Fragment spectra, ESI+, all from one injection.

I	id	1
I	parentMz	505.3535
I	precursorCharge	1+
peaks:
	95.0861; 21 <C7H11+>
	105.0704; 8 <C8H9+>
	107.0860; 14 <C8H11+>
	109.1016; 15 <C8H13+>
	119.0859; 13 <C9H11+>
	121.1015; 17 <C9H13+>
	123.0807; 9
	125.0966; 8
	133.1014; 14 <C10H13+>
	135.1171; 10 <C10H15+>
	145.1014; 12 <C11H13+>
	147.1170; 14 <C11H15+>
	159.1170; 19 <C12H15+>
	161.1328; 15 <C12H17+>
	165.0914; 9
	166.0867; 9
	173.1330; 20 <C13H17+>
	175.1485; 19 <C13H19+>
	187.1486; 15 <C14H19+>
	189.1643; 12
	199.1488; 11 <C15H19+>
	201.1644; 11 <C15H21+>
	203.1439; 9 <C14H19O+>
	203.1798; 10
	213.1643; 11 <C16H21+>
	217.1593; 11 <C15H21O+>
	221.1536; 11 <C14H21O2+>
	231.1747; 12
	247.1694; 8
	355.2635; 100 <C24H35O2+>
	373.2747; 31 <C24H37O3+>
	381.1443; 12
	411.2857; 12
	423.3305; 12
	451.3261; 16
	469.3370; 9
-> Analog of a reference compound (CC(CCC(=O)OCC=CCO)C1CCC2C3C(O)C(O)C4CC(O)CCC4(C)C3CCC12C); mass difference +26.0157, +C2H2. (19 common, 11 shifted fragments) Ion C30H49O6+, neutral C30H48O6. Treat the relationship as a lead only. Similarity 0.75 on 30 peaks. Elutes at 14.2 min.

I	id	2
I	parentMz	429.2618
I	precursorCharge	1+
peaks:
	81.0707; 8 <C6H9+>
	93.0704; 7 <C7H9+>
	95.0861; 10 <C7H11+>
	97.0654; 4 <C6H9O+>
	101.0604; 4 <C5H9O2+>
	105.0705; 4 <C8H9+>
	107.0861; 8 <C8H11+>
	109.0653; 4 <C7H9O+>
	109.1018; 8 <C8H13+>
	111.0810; 4 <C7H11O+>
	119.0862; 8 <C9H11+>
	121.1016; 11 <C9H13+>
	123.0806; 6 <C8H11O+>
	123.1173; 4 <C9H15+>
	131.0858; 4 <C10H11+>
	133.1016; 7 <C10H13+>
	135.1174; 6 <C10H15+>
	145.1014; 5 <C11H13+>
	147.1171; 8 <C11H15+>
	149.1329; 5 <C11H17+>
	157.1012; 5 <C12H13+>
	159.1173; 10 <C12H15+>
	161.1332; 5 <C12H17+>
	171.1174; 5 <C13H15+>
	173.1323; 5 <C13H17+>
	185.1331; 4 <C14H17+>
	187.1485; 4 <C14H19+>
	253.1958; 4 <C19H25+>
	281.2259; 4
	353.2479; 4
	356.2668; 4
	357.2701; 4
	389.2695; 17
	393.2809; 5
	411.2903; 6
	429.2621; 100 <C24H38NaO5+ precursor>
-> Likely formula C24H38O5 ([M+Na]+, ion C24H38NaO5+). Estimated probability 0.94. Elutes at 14.2 min.

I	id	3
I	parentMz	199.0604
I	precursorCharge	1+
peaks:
	55.0552; 9 <C4H7+>
	57.0709; 15
	67.0552; 8 <C5H7+>
	69.0708; 33 <C5H9+>
	71.0501; 6 <C4H7O+>
	81.0706; 21 <C6H9+>
	83.0862; 17 <C6H11+>
	85.0656; 12 <C5H9O+>
	93.0705; 18 <C7H9+>
	95.0498; 20 <C6H7O+>
	95.0863; 24
	97.0655; 10 <C6H9O+>
	97.1017; 15
	107.0861; 26
	109.1016; 10
	111.0446; 77 <C6H7O2+>
	111.0809; 10 <C7H11O+>
	111.1175; 22
	121.1017; 22
	123.0446; 21 <C7H7O2+>
	123.0809; 18
	123.1174; 7
	125.0601; 19 <C7H9O2+>
	135.0811; 16
	135.1172; 33
	139.0757; 8
	139.1120; 6
	140.0471; 100 <C7H8O3+•>
	145.1016; 24
	153.1279; 10
	155.0706; 41 <C8H11O3+>
	163.1122; 33
	163.1486; 23
	181.0496; 7 <C9H9O4+>
	181.1229; 83
	181.1581; 9
-> Likely formula C9H10O5 ([M+H]+, ion C9H11O5+). Likely class: Benzene and substituted derivatives. Estimated probability 0.97. Elutes at 14.2 min.
Candidates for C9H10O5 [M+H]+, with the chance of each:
- Syringic acid, COc1cc(C(=O)O)cc(OC)c1O, p=11%
- 3-Hydroxy-4,5-dimethoxybenzoic acid, COc1cc(C(=O)O)cc(O)c1OC, p=8%
- not listed, p=81%

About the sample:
Organism or sample type: Mus musculus
Instrument: Q-Exactive
Study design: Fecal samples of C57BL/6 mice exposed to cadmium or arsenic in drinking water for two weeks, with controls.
Medium: drinking water
Method: nanoLC Q-Exactive positive DDA
Time: 2 weeks exposure
Strain: C57BL/6
Material: feces
Dataset: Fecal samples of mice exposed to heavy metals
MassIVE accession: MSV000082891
